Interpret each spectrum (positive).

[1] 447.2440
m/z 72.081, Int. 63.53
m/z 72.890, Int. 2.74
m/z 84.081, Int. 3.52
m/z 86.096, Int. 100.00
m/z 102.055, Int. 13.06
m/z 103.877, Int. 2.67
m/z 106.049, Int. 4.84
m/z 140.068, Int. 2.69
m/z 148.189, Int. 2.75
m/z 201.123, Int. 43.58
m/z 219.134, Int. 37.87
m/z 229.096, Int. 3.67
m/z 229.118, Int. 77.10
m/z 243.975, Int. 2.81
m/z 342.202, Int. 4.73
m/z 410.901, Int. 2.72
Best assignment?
C19H35N4O8+; most likely C19H34N4O8 as [M+H]+. No structure assigned. Class: Polypeptides. Confidence 1.00. It comes off at 1.2 min.
Candidates for C19H34N4O8 [M+H]+, with the chance of each: CCC(C)C(NC(=O)C(CCC(=O)O)NC(=O)C(N)C(C)C)C(=O)NC(CO)C(=O)O (in silico) (0.16); none of these (0.84)
Fragment ions: 72.081 C4H10N+; 86.096 C5H12N+; 102.055 C4H8NO2+; 106.049 C3H8NO3+; 201.123 C9H17N2O3+; 219.134 C9H19N2O4+; 229.118 C10H17N2O4+; 342.202 C16H28N3O5+

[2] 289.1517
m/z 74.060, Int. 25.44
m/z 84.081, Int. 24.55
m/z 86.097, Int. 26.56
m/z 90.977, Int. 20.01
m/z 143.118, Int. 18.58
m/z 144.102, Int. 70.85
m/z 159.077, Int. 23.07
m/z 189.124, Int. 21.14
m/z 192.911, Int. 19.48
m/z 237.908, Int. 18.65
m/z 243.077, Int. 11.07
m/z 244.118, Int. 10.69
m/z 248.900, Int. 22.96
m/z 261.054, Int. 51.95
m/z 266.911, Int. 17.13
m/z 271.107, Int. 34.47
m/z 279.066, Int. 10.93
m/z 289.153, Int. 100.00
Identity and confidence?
C14H22N2NaO3+; most likely C14H22N2O3 as [M+Na]+. No structure assigned. Class: Phenols. This ion alone may not settle the call. Confidence 0.93. It comes off at 0.9 min.
Fragment ions: 74.060 C3H8NO+; 84.081 C5H10N+; 86.097 C5H12N+; 143.118 C7H15N2O+; 144.102 C7H14NO2+; 159.077 C6H11N2O3+; 244.118 C12H17N2NaO2+•; 289.153 precursor

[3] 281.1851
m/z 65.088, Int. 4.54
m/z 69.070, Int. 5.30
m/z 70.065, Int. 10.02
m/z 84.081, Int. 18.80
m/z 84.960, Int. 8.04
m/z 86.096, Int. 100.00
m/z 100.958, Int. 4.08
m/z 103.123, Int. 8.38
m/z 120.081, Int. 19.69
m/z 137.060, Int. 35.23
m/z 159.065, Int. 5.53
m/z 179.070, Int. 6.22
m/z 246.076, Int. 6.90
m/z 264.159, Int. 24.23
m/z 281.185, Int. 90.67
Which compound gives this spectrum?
C15H25N2O3+; most likely C15H24N2O3 as [M+H]+. No structure assigned. Class: Phenols. Confidence 0.95. It comes off at 1.2 min.
Candidates for C15H24N2O3 [M+H]+, with the chance of each: COc1cc(CCC(=O)NCCCCCN)ccc1O (in silico) (0.21); none of these (0.79)
Fragment ions: 69.070 C5H9+; 70.065 C4H8N+; 84.081 C5H10N+; 86.096 C5H12N+; 103.123 C5H15N2+; 120.081 C8H10N+; 137.060 C8H9O2+; 179.070 C10H11O3+; 264.159 C15H22NO3+; 281.185 precursor

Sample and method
Source: Mus musculus
Instrument: Q Exactive
Preparation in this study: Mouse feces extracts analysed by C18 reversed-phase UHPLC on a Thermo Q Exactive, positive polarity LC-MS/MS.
Sample: genotype: wild type; medium: normal chow diet; material: feces
Project: SEED - Fpr1
Keywords: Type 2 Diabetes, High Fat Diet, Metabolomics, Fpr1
